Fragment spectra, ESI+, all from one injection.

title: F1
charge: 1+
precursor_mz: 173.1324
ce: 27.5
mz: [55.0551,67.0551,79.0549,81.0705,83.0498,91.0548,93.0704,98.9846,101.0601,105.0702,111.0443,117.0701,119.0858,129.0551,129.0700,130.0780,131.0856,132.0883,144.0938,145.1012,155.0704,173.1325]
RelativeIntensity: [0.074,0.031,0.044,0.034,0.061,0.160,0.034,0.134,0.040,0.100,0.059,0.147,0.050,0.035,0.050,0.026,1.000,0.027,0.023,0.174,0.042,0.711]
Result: Ion formula C13H17+; adduct and structure open. Estimated probability 1.00.

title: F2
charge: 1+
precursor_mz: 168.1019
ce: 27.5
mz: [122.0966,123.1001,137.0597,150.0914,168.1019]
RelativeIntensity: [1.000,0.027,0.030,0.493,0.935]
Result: Likely formula C9H13NO2 ([M+H]+, ion C9H14NO2+). Estimated probability 0.92.

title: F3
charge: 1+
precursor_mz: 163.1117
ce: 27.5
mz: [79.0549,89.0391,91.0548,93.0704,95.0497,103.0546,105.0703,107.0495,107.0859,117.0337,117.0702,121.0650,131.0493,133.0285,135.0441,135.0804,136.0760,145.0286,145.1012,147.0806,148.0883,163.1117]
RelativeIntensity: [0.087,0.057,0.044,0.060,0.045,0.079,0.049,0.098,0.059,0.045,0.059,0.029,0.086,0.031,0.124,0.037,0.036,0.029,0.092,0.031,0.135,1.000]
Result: Ion formula C11H15O+; adduct and structure open. Estimated probability 1.00.

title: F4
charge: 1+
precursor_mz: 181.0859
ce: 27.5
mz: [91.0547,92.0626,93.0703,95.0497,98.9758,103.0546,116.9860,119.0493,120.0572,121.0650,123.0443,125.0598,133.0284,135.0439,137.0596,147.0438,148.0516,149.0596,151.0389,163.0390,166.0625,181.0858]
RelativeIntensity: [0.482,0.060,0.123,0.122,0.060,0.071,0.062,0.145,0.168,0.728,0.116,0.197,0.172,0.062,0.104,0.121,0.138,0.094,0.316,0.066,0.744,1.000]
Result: Ion formula C10H13O3+; adduct and structure open. Estimated probability 1.00.

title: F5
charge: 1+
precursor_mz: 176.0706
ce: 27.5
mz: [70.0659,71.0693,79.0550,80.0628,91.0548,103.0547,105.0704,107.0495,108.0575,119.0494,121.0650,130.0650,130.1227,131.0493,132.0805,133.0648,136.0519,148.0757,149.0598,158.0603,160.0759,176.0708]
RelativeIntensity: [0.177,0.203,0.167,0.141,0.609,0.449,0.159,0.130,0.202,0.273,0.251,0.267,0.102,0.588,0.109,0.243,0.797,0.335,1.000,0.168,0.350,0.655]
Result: Ion formula C10H10NO2+; adduct and structure open. Estimated probability 0.99.

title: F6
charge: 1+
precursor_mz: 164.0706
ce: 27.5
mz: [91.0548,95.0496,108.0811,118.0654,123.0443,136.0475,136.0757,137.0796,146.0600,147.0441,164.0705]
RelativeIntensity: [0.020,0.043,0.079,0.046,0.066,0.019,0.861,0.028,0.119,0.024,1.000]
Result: Ion formula C9H10NO2+; adduct and structure open. Estimated probability 0.99.

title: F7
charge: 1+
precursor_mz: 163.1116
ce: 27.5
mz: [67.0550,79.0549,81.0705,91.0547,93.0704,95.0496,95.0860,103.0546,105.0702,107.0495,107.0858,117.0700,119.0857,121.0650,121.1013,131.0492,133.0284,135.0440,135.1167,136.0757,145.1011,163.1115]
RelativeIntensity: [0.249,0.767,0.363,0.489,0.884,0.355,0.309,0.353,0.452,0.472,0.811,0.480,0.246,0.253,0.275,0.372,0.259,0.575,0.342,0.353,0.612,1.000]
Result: Ion formula C11H15O+; adduct and structure open. Estimated probability 1.00.

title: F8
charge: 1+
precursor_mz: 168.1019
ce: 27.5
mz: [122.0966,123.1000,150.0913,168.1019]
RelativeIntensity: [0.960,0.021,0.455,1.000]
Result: Likely formula C9H13NO2 ([M+H]+, ion C9H14NO2+). Estimated probability 0.92.

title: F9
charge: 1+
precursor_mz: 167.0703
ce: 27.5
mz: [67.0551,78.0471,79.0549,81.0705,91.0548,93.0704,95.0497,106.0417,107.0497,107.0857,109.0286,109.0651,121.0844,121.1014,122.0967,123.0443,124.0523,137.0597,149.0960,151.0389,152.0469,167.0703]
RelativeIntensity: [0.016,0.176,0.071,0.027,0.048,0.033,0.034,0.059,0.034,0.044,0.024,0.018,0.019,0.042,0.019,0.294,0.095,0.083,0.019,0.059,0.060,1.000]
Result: Ion formula C9H11O3+; adduct and structure open. Estimated probability 1.00.
Possible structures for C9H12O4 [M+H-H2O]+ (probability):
  COc1cc(CO)cc(OC)c1O, p=0.29
  something else, p=0.71

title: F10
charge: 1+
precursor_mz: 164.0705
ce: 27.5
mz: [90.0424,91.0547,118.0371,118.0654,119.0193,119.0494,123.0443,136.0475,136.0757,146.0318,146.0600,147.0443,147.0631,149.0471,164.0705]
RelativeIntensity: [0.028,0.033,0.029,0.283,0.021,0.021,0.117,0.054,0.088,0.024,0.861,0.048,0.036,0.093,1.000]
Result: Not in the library, but it fragments like p-coumaric acid (O=C(O)C=Cc1ccc(O)cc1) offset by -0.9840 = +HN -O. That gives C9H9NO2 ([M+H]+). The link is tentative. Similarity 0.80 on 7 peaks.

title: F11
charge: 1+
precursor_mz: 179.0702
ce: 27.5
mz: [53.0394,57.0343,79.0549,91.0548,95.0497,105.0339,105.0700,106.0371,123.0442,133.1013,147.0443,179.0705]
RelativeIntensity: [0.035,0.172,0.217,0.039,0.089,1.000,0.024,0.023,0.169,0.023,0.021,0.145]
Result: Ion formula C10H11O3+; adduct and structure open. Class: Benzene and substituted derivatives. Estimated probability 1.00.

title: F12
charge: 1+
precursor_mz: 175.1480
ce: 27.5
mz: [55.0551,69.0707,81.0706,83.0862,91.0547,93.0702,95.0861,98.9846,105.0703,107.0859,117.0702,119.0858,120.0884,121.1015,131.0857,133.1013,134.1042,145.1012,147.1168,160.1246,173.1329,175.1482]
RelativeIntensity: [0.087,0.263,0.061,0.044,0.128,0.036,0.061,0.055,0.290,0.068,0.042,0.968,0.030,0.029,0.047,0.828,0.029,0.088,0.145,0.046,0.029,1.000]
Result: Ion formula C13H19+; adduct and structure open. Estimated probability 1.00.
Possible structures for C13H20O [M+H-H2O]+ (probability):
  2,5,5-trimethyl-1,3,6,7-tetrahydronaphthalen-2-ol, CC1(O)CC=C2C(=CCCC2(C)C)C1, p=0.12
  CC1=CC2=CC(O)CC(C)(C)C2CC1 (in silico), p=0.03
  something else, p=0.85

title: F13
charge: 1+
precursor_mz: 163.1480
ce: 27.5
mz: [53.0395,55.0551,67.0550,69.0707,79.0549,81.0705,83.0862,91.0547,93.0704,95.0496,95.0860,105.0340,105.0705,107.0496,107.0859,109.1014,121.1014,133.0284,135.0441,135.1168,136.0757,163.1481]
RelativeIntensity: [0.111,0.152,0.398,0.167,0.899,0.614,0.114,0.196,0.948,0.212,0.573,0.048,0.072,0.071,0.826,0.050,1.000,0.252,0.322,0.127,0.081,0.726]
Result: Ion formula C12H19+; adduct and structure open. Estimated probability 1.00.

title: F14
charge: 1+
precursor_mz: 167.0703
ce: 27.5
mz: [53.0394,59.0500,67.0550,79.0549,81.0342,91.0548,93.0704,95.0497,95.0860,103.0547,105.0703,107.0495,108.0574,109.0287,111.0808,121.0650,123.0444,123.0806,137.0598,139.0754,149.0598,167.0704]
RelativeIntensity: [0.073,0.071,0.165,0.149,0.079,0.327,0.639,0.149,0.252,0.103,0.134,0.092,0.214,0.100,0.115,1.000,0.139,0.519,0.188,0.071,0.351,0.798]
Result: Likely formula C9H10O3 ([M+H]+, ion C9H11O3+). Estimated probability 0.78.

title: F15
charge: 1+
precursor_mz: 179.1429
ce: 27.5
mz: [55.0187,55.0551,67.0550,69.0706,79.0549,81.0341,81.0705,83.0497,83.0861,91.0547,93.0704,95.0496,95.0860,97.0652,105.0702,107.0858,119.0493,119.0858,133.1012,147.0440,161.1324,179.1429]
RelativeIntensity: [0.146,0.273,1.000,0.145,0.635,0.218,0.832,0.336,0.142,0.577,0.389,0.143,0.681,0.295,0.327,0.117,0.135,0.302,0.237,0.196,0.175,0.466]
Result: Ion formula C12H19O+; adduct and structure open. Estimated probability 1.00.

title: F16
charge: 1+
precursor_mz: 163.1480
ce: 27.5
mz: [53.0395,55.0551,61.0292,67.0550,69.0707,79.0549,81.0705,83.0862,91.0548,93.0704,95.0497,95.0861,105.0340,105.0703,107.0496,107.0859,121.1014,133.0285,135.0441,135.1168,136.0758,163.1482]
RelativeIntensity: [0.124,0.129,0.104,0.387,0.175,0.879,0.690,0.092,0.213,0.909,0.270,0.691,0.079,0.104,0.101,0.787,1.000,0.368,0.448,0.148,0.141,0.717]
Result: Ion formula C12H19+; adduct and structure open. Estimated probability 1.00.

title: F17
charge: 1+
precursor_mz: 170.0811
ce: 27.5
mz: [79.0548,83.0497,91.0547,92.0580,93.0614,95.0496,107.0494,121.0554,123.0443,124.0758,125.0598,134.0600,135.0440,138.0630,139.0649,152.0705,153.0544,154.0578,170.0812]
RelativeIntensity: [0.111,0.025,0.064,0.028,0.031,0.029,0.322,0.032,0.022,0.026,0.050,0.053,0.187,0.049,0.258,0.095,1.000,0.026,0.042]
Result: Ion formula C8H12NO3+; adduct and structure open. Estimated probability 1.00.

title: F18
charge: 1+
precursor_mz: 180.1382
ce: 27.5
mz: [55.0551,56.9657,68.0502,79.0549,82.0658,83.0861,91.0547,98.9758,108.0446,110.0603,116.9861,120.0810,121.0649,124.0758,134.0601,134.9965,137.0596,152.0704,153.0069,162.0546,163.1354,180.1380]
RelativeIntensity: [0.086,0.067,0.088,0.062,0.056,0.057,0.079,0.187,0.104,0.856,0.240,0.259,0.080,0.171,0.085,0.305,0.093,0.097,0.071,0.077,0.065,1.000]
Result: Ion formula C11H18NO+; adduct and structure open. Estimated probability 0.99.

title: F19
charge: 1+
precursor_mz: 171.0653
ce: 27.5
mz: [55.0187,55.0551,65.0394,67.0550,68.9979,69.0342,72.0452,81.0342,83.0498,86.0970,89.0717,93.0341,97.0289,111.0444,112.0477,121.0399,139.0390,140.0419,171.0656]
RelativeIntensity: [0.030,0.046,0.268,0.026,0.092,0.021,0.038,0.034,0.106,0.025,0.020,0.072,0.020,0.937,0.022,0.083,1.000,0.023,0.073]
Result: Likely formula C8H10O4 ([M+H]+, ion C8H11O4+). Estimated probability 0.91.

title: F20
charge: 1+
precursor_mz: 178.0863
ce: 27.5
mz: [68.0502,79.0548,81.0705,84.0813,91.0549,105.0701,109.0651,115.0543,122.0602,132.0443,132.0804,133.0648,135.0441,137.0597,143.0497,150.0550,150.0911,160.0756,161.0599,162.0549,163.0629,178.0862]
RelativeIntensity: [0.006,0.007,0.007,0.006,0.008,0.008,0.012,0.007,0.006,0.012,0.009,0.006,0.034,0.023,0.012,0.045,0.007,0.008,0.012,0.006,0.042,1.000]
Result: Ion formula C10H12NO2+; adduct and structure open. Estimated probability 1.00.

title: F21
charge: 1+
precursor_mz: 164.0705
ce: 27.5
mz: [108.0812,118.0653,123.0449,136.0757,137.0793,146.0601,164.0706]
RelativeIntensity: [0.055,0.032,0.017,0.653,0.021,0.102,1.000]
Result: Ion formula C9H10NO2+; adduct and structure open. Estimated probability 0.99.

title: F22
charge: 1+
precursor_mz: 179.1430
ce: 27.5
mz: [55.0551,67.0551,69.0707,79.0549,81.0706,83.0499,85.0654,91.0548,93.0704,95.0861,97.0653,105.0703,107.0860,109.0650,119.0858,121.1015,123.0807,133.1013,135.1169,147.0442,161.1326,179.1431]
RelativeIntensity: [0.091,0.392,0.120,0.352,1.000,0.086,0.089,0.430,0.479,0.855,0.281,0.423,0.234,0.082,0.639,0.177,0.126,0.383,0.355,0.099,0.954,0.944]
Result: Ion formula C12H19O+; adduct and structure open. Estimated probability 1.00.
Possible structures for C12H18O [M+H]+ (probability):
  2-(cyclohexen-1-yl)cyclohexan-1-one, O=C1CCCCC1C1=CCCCC1, p=0.11
  something else, p=0.89

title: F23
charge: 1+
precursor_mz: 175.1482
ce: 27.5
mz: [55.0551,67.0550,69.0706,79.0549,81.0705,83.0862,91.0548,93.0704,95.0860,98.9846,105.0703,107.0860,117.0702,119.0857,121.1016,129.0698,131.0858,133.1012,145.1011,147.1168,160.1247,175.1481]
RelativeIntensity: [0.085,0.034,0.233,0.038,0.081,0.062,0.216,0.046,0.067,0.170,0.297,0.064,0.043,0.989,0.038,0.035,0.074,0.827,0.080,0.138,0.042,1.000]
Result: Ion formula C13H19+; adduct and structure open. Estimated probability 1.00.
Possible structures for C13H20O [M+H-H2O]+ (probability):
  2,5,5-trimethyl-1,3,6,7-tetrahydronaphthalen-2-ol, CC1(O)CC=C2C(=CCCC2(C)C)C1, p=0.12
  CC1=CC2=CC(O)CC(C)(C)C2CC1 (in silico), p=0.03
  something else, p=0.85

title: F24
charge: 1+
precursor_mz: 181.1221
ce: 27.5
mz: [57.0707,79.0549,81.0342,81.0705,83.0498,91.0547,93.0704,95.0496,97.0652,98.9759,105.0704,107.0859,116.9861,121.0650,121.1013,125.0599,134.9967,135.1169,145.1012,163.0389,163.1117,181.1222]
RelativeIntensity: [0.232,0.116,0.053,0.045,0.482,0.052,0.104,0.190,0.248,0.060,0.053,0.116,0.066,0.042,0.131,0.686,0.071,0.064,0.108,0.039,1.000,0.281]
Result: Likely formula C11H16O2 ([M+H]+, ion C11H17O2+). Estimated probability 0.96.

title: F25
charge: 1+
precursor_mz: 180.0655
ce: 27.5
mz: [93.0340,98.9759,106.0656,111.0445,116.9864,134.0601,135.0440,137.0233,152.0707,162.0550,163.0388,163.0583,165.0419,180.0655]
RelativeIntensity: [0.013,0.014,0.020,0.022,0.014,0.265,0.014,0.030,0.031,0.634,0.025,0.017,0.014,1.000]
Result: Likely formula C9H9NO3 ([M+H]+, ion C9H10NO3+). Estimated probability 0.85.

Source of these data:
Source given for the study: Portulaca oleracea
Acquired on: Q Exactive
Data set: Reference metabolome of Portulaca oleracea, several tissues, redundant spectra removed
